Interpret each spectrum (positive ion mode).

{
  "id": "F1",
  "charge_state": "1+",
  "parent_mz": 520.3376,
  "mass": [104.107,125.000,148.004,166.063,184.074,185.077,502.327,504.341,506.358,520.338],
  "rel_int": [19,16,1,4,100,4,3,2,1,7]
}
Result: Lipid: LPC 18:2 (C26H50NO7P, [M+H]+). The chain is known only by its carbons and double bonds. Retention time: 212 s. Energy setting: 15.
Peak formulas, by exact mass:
520.338 = C26H51NO7P+ precursor
184.074 = C5H15NO4P+
125.000 = C2H6O4P+
104.107 = C5H14NO+

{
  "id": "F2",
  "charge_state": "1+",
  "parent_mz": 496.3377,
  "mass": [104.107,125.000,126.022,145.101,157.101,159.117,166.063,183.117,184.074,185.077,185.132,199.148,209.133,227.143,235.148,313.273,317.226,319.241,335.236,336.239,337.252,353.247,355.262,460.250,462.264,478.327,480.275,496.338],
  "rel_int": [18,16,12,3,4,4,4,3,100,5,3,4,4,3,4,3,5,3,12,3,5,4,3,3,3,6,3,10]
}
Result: LPC 16:0, C24H50NO7P, [M+H]+; lysophosphatidylcholine by its class-specific fragments. Branching and the place of the chain on the backbone are not determined. Retention time: 219 s. Energy setting: 15.
Peak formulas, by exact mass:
496.338 = C24H51NO7P+ precursor
478.327 = C24H49NO6P+ loss of H2O
337.252 = C17H38O4P+ loss of C7H13NO3
335.236 = C17H36O4P+ loss of C7H15NO3
317.226 = C17H34O3P+ loss of C7H17NO4
209.133 = C16H17+
184.074 = C5H15NO4P+
125.000 = C2H6O4P+
104.107 = C5H14NO+

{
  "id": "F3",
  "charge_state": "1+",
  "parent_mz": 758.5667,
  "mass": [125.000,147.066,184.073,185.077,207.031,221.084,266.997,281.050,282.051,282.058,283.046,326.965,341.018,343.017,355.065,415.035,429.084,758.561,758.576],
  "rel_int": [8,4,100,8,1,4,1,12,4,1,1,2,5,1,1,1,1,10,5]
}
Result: phosphatidylcholine; PC 34:2; C42H80NO8P; [M+H]+. Sum composition; the individual chains are not resolved. Retention time: 238 s. Energy setting: 15.
Peak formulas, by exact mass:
758.576 = C42H81NO8P+ precursor
184.073 = C5H15NO4P+
125.000 = C2H6O4P+

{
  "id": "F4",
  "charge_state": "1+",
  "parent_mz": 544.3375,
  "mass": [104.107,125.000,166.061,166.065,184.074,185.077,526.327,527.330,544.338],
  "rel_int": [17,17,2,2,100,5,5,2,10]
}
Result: [M+H]+ of LPC 20:4, C28H50NO7P. Confidence 0.90. Retention time: 247 s. Energy setting: 15.
Peak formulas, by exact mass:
544.338 = C28H51NO7P+ precursor
526.327 = C28H49NO6P+ loss of H2O
184.074 = C5H15NO4P+
125.000 = C2H6O4P+
104.107 = C5H14NO+

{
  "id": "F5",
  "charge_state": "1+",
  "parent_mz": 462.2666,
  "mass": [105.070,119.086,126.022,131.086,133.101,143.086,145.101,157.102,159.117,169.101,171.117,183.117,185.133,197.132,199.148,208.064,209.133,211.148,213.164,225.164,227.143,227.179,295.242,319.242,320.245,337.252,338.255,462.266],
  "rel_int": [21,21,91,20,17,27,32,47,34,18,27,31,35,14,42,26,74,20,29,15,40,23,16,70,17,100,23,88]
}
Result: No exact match. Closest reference: Taurodeoxycholic acid, CC(CCC(=O)NCCS(=O)(=O)O)C1CCC2C3CCC4CC(O)CCC4(C)C3CC(O)C12C ([M+H-2H2O]+ 464.2829), shifted by -2.0157 (-H2). That gives C26H40NO4S+. The link is tentative. Retention time: 257 s. Energy setting: 15.
Peak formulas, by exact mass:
462.266 = C26H40NO4S+ precursor
337.252 = C24H33O+ loss of C2H7NO3S
319.242 = C24H31+ loss of C2H9NO4S
227.179 = C17H23+
227.143 = C16H19O+
225.164 = C17H21+
213.164 = C16H21+
211.148 = C16H19+
209.133 = C16H17+
208.064 = C7H14NO4S+
199.148 = C15H19+
197.132 = C15H17+
185.133 = C14H17+
183.117 = C14H15+
171.117 = C13H15+
159.117 = C12H15+
157.102 = C12H13+
145.101 = C11H13+
143.086 = C11H11+
133.101 = C10H13+
131.086 = C10H11+
126.022 = C2H8NO3S+
119.086 = C9H11+
105.070 = C8H9+

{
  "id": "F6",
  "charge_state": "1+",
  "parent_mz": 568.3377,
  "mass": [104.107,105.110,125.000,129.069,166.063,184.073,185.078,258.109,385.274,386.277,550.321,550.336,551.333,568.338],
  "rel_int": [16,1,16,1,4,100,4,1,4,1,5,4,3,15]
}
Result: Level 3: LPC 22:6 | C30H50NO7P | [M+H]+. Double-bond position and branching are not determined. Retention time: 286 s. Energy setting: 15.
Peak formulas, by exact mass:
568.338 = C30H51NO7P+ precursor
184.073 = C5H15NO4P+
166.063 = C5H13NO3P+
125.000 = C2H6O4P+
104.107 = C5H14NO+

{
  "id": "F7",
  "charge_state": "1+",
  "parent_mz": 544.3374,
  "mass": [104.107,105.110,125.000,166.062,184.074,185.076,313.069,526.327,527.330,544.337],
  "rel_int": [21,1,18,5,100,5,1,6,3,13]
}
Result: [M+H]+ of LPC 20:4, C28H50NO7P. Confidence 0.90. Retention time: 303 s. Energy setting: 15.
Peak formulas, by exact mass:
544.337 = C28H51NO7P+ precursor
184.074 = C5H15NO4P+
125.000 = C2H6O4P+
104.107 = C5H14NO+

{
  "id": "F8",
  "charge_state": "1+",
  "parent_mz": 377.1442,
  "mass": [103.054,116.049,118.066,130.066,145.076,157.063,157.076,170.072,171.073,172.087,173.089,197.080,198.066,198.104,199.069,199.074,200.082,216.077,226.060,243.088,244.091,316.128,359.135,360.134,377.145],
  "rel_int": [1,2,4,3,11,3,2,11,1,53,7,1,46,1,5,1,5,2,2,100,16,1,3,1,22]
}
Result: Level 3: C17H20N4O6 | [M+H]+ | Riboflavin or isomer | Cc1cc2nc3c(=O)[nH]c(=O)nc-3n(CC(O)C(O)C(O)CO)c2cc1C. Compound class: Organoheterocyclic compounds > Pteridines and derivatives. Retention time: 307 s. Energy setting: 15.
Peak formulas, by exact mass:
377.145 = C17H21N4O6+ precursor
359.135 = C17H19N4O5+ loss of H2O
200.082 = C11H10N3O+ loss of C6H11NO5
198.066 = C11H8N3O+ loss of C6H13NO5
172.087 = C10H10N3+

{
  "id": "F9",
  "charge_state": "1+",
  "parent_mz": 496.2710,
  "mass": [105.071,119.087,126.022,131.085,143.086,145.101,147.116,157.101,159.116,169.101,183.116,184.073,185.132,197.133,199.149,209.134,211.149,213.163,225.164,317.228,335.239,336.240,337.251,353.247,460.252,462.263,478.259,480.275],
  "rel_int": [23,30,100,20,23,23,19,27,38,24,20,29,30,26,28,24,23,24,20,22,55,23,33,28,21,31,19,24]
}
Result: The ion is C26H42NO6S+. Class: Steroids and steroid derivatives. Confidence 0.97. Retention time: 367 s. Energy setting: 15.
Ranked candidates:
CC(C=CC(=O)NCCS(=O)(=O)O)C1CCC2C3C(O)C(O)C4CC(O)CCC4(C)C3CCC12C as [M+H-H2O]+ 6%
CC(CCC(=O)NCCS(=O)(=O)O)C1CCC2C3CCC4CC(=O)CCC4(C)C3=CC(O)C12C as [M+H]+ (in silico) 4%
none of these 90%
Peak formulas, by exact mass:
460.252 = C26H38NO4S+ loss of 2 H2O
353.247 = C24H33O2+ loss of C2H9NO4S
337.251 = C24H33O+ loss of C2H9NO5S
335.239 = C24H31O+ loss of C2H11NO5S
225.164 = C17H21+
213.163 = C16H21+
211.149 = C16H19+
199.149 = C15H19+
197.133 = C15H17+
185.132 = C14H17+
184.073 = C9H12O4+•
169.101 = C13H13+
159.116 = C12H15+
157.101 = C12H13+
147.116 = C11H15+
145.101 = C11H13+
143.086 = C11H11+
131.085 = C10H11+
126.022 = C2H8NO3S+
105.071 = C8H9+

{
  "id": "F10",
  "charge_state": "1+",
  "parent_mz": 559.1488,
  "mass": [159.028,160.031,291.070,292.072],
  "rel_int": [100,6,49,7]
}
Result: The ion is C20H24N8NaO10+. Class: Purine nucleosides. Confidence 0.99. Retention time: 383 s. Energy setting: 15.
Ranked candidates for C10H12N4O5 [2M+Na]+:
Inosine, O=c1nc[nH]c2c1ncn2C1OC(CO)C(O)C1O 30%
none of these 70%

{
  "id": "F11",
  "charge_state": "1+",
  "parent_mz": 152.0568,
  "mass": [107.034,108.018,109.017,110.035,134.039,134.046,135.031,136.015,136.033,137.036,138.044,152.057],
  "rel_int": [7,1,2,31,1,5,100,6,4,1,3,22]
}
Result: The ion is C5H6N5O+. Confidence 1.00. Retention time: 447 s. Energy setting: 15.
Peak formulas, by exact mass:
152.057 = C5H6N5O+ precursor
135.031 = C5H3N4O+ loss of NH3
134.046 = C5H4N5+ loss of H2O
110.035 = C4H4N3O+ loss of CH2N2
107.034 = C4H3N4+ loss of CH3NO

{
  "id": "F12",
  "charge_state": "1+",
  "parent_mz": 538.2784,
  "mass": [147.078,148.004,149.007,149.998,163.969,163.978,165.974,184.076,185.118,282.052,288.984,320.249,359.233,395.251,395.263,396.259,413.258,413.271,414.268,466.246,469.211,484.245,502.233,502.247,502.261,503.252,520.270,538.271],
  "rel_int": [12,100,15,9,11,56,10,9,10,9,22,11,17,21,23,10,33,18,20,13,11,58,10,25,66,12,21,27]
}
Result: [M+Na]+ of C26H45NO7S: Taurocholic acid, CC(CCC(=O)NCCS(=O)(=O)O)C1CCC2C3C(O)CC4CC(O)CCC4(C)C3CC(O)C12C, or an isomer much like it. Class: Steroids and steroid derivatives. Confidence 0.93. Retention time: 495 s. Energy setting: 15.
Ranked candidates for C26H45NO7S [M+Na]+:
Taurocholic acid, CC(CCC(=O)NCCS(=O)(=O)O)C1CCC2C3C(O)CC4CC(O)CCC4(C)C3CC(O)C12C 48%
CC(CCC(=O)NCCS(=O)(=O)O)C1CCC2C3CC(O)C4CC(O)CCC4(C)C3CC(O)C12C 5%
none of these 47%
Peak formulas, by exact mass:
520.270 = C26H43NNaO6S+ loss of H2O
469.211 = C21H36NNaO7S+•
414.268 = C22H40NO4S+ loss of C4H5NaO3
413.258 = C19H41O7S+ loss of C7H4NNa
396.259 = C22H38NO3S+ loss of C4H7NaO4
395.263 = C23H39O3S+ loss of C3H6NNaO4
395.251 = C22H37NO3S+•
185.118 = C10H17O3+
165.974 = C4HNNaO5+
163.978 = C5H3NNaO2S+
149.998 = C5H5NNaOS+
148.004 = C2H7NNaO3S+
147.078 = C8H12NaO+

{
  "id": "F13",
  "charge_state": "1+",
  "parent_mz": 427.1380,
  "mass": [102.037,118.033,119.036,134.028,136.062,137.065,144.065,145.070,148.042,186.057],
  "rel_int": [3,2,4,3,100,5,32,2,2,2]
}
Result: C16H23N6O6S+; most likely C16H22N6O6S as [M+H]+. No structure assigned. Class: 5'-deoxyribonucleosides. Confidence 0.98. Retention time: 521 s. Energy setting: 15.
Ranked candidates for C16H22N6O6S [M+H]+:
CC(=O)NC(CCSCC1OC(n2cnc3c(N)ncnc32)C(O)C1O)C(=O)O (in silico) 21%
none of these 79%
Peak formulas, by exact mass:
144.065 = C6H10NO3+
136.062 = C5H6N5+
119.036 = C5H3N4+

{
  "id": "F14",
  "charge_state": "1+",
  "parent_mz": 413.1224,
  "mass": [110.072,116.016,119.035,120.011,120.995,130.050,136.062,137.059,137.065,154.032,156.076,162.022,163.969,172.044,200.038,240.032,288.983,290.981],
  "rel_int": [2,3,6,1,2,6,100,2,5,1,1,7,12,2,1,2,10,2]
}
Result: C15H21N6O6S+; most likely C15H20N6O6S as [M+H]+. No structure assigned. Class: 5'-deoxyribonucleosides. Confidence 0.96. Retention time: 523 s. Energy setting: 15.
Ranked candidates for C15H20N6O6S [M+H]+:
CC(=O)NC(CSCC1OC(n2cnc3c(N)ncnc32)C(O)C1O)C(=O)O (in silico) 22%
none of these 78%
Peak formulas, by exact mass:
162.022 = C5H8NO3S+
136.062 = C5H6N5+
130.050 = C5H8NO3+
119.035 = C5H3N4+

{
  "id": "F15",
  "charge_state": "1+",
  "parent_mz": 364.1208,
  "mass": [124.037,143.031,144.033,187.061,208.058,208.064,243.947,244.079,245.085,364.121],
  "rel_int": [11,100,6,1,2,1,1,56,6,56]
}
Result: C12H23NNaO10+; most likely C12H23NO10 as [M+Na]+. No structure assigned. Confidence 0.99. Retention time: 530 s. Energy setting: 15.
Peak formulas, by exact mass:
364.121 = C12H23NNaO10+ precursor
244.079 = C8H15NNaO6+ loss of C4H8O4
143.031 = C4H8NaO4+
124.037 = C4H7NNaO2+

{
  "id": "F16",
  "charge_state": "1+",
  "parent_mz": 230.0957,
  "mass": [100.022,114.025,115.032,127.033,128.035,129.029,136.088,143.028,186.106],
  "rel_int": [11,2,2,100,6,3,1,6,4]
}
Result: The ion is C9H16N3O2S+. Class: Carboxylic acids and derivatives. Confidence 0.92. Retention time: 542 s. Energy setting: 15.
Peak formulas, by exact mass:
143.028 = C5H7N2OS+ loss of C4H9NO
127.033 = C5H7N2S+ loss of C4H9NO2
100.022 = C4H6NS+ loss of C5H10N2O2

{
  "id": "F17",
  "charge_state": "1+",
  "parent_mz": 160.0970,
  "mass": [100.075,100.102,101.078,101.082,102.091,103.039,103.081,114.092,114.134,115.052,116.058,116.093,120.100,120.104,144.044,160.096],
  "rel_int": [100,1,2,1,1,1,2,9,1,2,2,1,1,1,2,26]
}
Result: C7H14NO3+; most likely C7H13NO3 as [M+H]+. No structure assigned. Confidence 0.97. Retention time: 555 s. Energy setting: 15.
Peak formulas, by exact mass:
160.096 = C7H14NO3+ precursor
114.092 = C6H12NO+ loss of CH2O2
100.075 = C5H10NO+ loss of C2H4O2

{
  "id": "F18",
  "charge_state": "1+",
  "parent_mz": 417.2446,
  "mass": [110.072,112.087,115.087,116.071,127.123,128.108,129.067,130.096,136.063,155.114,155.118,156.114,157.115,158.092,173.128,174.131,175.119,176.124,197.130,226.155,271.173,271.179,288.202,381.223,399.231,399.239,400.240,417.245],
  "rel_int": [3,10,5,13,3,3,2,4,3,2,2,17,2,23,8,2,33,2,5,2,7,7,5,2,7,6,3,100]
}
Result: C17H33N6O6+; most likely C17H32N6O6 as [M+H]+. No structure assigned. Class: Polypeptides. Confidence 0.96. Retention time: 560 s. Energy setting: 15.
Peak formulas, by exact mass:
417.245 = C17H33N6O6+ precursor
381.223 = C17H29N6O4+ loss of 2 H2O
288.202 = C12H26N5O3+ loss of C5H7NO3
271.173 = C7H23N6O5+ loss of C10H10O
226.155 = C11H20N3O2+ loss of C6H13N3O4
175.119 = C6H15N4O2+
173.128 = C8H17N2O2+
158.092 = C6H12N3O2+
156.114 = C7H14N3O+
155.118 = C8H15N2O+
136.063 = C5H6N5+
127.123 = C7H15N2+
116.071 = C5H10NO2+
115.087 = C5H11N2O+
112.087 = C5H10N3+
110.072 = C5H8N3+

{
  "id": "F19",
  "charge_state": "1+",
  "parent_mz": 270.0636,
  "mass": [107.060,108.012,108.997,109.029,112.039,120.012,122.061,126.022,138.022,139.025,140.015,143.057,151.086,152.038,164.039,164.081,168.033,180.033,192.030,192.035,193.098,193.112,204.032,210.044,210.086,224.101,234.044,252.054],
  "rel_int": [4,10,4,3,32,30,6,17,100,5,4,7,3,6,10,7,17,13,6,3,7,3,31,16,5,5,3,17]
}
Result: The ion is C8H16NO7S+. Confidence 0.97. Retention time: 560 s. Energy setting: 15.
Ranked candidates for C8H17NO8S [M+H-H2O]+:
O=C(CNCCS(=O)(=O)O)C(O)C(O)C(O)CO 36%
none of these 64%
Peak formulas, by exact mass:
252.054 = C8H14NO6S+ loss of H2O
210.044 = C6H12NO5S+ loss of C2H4O2
204.032 = C7H10NO4S+ loss of CH6O3
180.033 = C5H10NO4S+ loss of C3H6O3
168.033 = C4H10NO4S+ loss of C4H6O3
164.039 = C5H10NO3S+ loss of C3H6O4
152.038 = C4H10NO3S+ loss of C4H6O4
138.022 = C3H8NO3S+ loss of C5H8O4
126.022 = C2H8NO3S+ loss of C6H8O4
122.061 = C7H8NO+ loss of CH8O6S
120.012 = C3H6NO2S+ loss of C5H10O5
112.039 = C5H6NO2+ loss of C3H10O5S
108.012 = C2H6NO2S+ loss of C6H10O5

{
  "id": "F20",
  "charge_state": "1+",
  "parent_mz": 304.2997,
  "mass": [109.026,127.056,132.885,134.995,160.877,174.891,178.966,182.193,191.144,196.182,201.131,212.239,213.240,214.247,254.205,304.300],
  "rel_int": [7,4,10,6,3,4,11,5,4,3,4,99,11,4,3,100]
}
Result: [M]+ of C21H38N: Benzododecinium, CCCCCCCCCCCC[N+](C)(C)Cc1ccccc1, or an isomer much like it. Class: Benzene and substituted derivatives. Confidence 0.93. Retention time: 587 s. Energy setting: 15.
Ranked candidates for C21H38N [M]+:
Benzododecinium, CCCCCCCCCCCC[N+](C)(C)Cc1ccccc1 93%
none of these 7%
Peak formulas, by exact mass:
304.300 = C21H38N+ precursor
212.239 = C14H30N+ loss of C7H8

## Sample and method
Acquired on: Waters SYNAPT G2-S
